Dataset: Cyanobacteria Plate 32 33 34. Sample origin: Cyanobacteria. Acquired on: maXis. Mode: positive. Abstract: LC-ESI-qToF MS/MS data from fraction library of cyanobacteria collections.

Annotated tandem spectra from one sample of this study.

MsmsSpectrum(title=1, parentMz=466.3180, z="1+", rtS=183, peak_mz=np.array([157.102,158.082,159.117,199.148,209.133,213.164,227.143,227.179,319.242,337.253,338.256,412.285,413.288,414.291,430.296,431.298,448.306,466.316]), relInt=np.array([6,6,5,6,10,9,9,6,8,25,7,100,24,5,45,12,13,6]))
[M+H]+, C26H43NO6, CC(CCC(O)=NCC(=O)O)C1CCC2C3C(O)CC4CC(O)CCC4(C)C3CC(O)C12C, glycocholic acid [level 2].
Peak assignments: 466.316: precursor; 448.306: C26H42NO5+ (H2O lost); 430.296: C26H40NO4+ (2 H2O lost); 412.285: C26H38NO3+ (3 H2O lost); 337.253: C24H33O+; 319.242: C24H31+; 227.179: C17H23+; 227.143: C16H19O+; 213.164: C16H21+; 209.133: C16H17+; 199.148: C15H19+; 159.117: C12H15+; 158.082: C7H12NO3+ (piece *C(C)CCC(O)=NCC(=O)O); 157.102: C12H13+

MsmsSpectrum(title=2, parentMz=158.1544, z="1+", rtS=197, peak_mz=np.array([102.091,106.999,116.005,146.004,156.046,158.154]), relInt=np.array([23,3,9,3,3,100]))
Ion C9H20NO+, likely [M+H]+ of C9H19NO; structure open. (p = 0.92).
Peak assignments: 158.154: precursor; 102.091: C5H12NO+ (C4H8 lost)

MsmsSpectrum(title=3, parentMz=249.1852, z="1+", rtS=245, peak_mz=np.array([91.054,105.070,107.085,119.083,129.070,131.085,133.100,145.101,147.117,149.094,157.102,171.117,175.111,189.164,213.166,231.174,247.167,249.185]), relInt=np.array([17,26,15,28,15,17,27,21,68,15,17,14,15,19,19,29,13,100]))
Ion formula C16H25O2+; adduct and structure open. (p = 1.00).
Peak assignments: 249.185: precursor; 231.174: C16H23O+ (H2O lost); 189.164: C14H21+ (C2H4O2 lost); 175.111: C12H15O+ (C4H10O lost); 171.117: C13H15+ (C3H10O2 lost); 147.117: C11H15+; 145.101: C11H13+; 133.100: C10H13+; 131.085: C10H11+; 129.070: C10H9+; 107.085: C8H11+; 105.070: C8H9+; 91.054: C7H7+

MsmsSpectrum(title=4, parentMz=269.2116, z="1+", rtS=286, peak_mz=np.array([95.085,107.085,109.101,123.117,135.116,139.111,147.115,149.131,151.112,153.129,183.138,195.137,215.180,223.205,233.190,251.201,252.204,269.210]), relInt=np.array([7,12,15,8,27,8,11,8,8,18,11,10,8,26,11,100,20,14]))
Ion formula C16H29O3+; adduct and structure open. (p = 0.98).
Peak assignments: 269.210: precursor; 251.201: C16H27O2+ (H2O lost); 233.190: C16H25O+ (2 H2O lost); 223.205: C15H27O+ (CH2O2 lost); 215.180: C16H23+ (3 H2O lost); 195.137: C12H19O2+ (C4H10O lost); 183.138: C11H19O2+ (C5H10O lost); 151.112: C10H15O+; 149.131: C11H17+; 139.111: C9H15O+; 135.116: C10H15+; 123.117: C9H15+; 109.101: C8H13+; 107.085: C8H11+; 95.085: C7H11+

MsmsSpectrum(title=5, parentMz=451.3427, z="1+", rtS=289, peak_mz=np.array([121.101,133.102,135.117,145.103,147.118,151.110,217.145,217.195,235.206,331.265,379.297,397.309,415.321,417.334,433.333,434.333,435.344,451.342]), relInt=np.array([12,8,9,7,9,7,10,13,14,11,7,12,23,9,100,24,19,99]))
Ion formula C27H47O5+; adduct and structure open. (p = 0.98).
Peak assignments: 451.342: precursor; 433.333: C27H45O4+ (H2O lost); 415.321: C27H43O3+ (2 H2O lost); 397.309: C27H41O2+ (3 H2O lost); 379.297: C27H39O+ (H8O4 lost); 331.265: C22H35O2+; 235.206: C16H27O+; 217.195: C16H25+; 147.118: C11H15+; 135.117: C10H15+; 133.102: C10H13+; 121.101: C9H13+

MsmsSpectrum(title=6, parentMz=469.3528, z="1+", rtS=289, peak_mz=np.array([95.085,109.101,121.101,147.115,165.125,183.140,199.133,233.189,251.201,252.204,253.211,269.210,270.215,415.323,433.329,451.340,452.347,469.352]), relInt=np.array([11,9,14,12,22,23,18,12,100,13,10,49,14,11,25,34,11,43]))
Tentative composition C27H49O6+. (p = 0.67).
Peak assignments: 469.352: precursor; 452.347: C27H48O5+•; 451.340: C27H47O5+ (H2O lost); 433.329: C27H45O4+ (2 H2O lost); 415.323: C27H43O3+ (3 H2O lost); 269.210: C16H29O3+; 251.201: C16H27O2+; 233.189: C16H25O+; 199.133: C11H19O3+; 121.101: C9H13+; 109.101: C8H13+; 95.085: C7H11+

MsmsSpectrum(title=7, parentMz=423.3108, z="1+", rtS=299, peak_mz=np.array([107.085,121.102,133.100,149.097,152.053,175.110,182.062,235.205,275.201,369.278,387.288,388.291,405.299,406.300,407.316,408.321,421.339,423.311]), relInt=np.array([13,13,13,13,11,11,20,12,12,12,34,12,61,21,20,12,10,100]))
Ion formula C25H43O5+; adduct and structure open. (p = 0.98).
Peak assignments: 423.311: precursor; 405.299: C25H41O4+ (H2O lost); 387.288: C25H39O3+ (2 H2O lost); 369.278: C25H37O2+ (3 H2O lost); 275.201: C18H27O2+; 235.205: C16H27O+; 175.110: C12H15O+; 149.097: C10H13O+; 133.100: C10H13+; 121.102: C9H13+; 107.085: C8H11+

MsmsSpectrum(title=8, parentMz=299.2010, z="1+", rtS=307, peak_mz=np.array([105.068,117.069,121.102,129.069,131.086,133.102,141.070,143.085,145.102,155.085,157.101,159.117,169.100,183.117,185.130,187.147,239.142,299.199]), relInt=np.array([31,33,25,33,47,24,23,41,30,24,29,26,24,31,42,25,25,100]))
Ion formula C20H27O2+; adduct and structure open. (p = 1.00).
Peak assignments: 299.199: precursor; 239.142: C17H19O+ (C3H8O lost); 187.147: C14H19+; 183.117: C14H15+; 159.117: C12H15+; 157.101: C12H13+; 155.085: C12H11+; 143.085: C11H11+; 141.070: C11H9+; 133.102: C10H13+; 131.086: C10H11+; 129.069: C10H9+; 121.102: C9H13+; 117.069: C9H9+

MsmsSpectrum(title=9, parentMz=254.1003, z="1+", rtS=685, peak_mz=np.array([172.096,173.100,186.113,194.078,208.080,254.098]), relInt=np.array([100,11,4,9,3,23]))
Ion C10H17NNaO5+, likely [M+Na]+ of C10H17NO5; structure open. (p = 0.91).
Chance of each structure for C10H17NO5 [M+Na]+: 2-[acetyl(2-acetyloxyethyl)amino]ethyl acetate, CC(=O)OCCN(CCOC(C)=O)C(C)=O: 0.42; (2-acetamido-3-acetyloxybutyl) acetate, CC(=O)NC(COC(C)=O)C(C)OC(C)=O: 0.04; CC(=O)OCC(COC(C)=O)N(C)C(C)=O (in silico): 0.03; other: 0.51
Peak assignments: 254.098: precursor; 194.078: C8H13NNaO3+ (C2H4O2 lost); 186.113: C9H16NO3+ (CHNaO2 lost); 172.096: C8H14NO3+ (C2H3NaO2 lost)

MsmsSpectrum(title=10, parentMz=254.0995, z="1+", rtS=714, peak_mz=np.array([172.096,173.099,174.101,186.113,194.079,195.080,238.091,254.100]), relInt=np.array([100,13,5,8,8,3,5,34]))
Ion C10H17NNaO5+, likely [M+Na]+ of C10H17NO5; structure open. Likely class: Carboxylic acids and derivatives. (p = 0.90).
Chance of each structure for C10H17NO5 [M+Na]+: 2-[acetyl(2-acetyloxyethyl)amino]ethyl acetate, CC(=O)OCCN(CCOC(C)=O)C(C)=O: 0.42; (2-acetamido-3-acetyloxybutyl) acetate, CC(=O)NC(COC(C)=O)C(C)OC(C)=O: 0.04; CC(=O)OCC(COC(C)=O)N(C)C(C)=O (in silico): 0.03; other: 0.51
Peak assignments: 254.100: precursor; 194.079: C8H13NNaO3+ (C2H4O2 lost); 186.113: C9H16NO3+ (CHNaO2 lost); 172.096: C8H14NO3+ (C2H3NaO2 lost)

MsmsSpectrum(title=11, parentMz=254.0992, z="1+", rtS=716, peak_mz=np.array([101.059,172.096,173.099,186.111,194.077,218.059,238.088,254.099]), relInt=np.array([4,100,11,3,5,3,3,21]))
Ion C10H17NNaO5+, likely [M+Na]+ of C10H17NO5; structure open. Likely class: Carboxylic acids and derivatives. (p = 0.91).
Chance of each structure for C10H17NO5 [M+Na]+: 2-[acetyl(2-acetyloxyethyl)amino]ethyl acetate, CC(=O)OCCN(CCOC(C)=O)C(C)=O: 0.42; (2-acetamido-3-acetyloxybutyl) acetate, CC(=O)NC(COC(C)=O)C(C)OC(C)=O: 0.04; CC(=O)OCC(COC(C)=O)N(C)C(C)=O (in silico): 0.03; other: 0.51
Peak assignments: 254.099: precursor; 172.096: C8H14NO3+ (C2H3NaO2 lost)
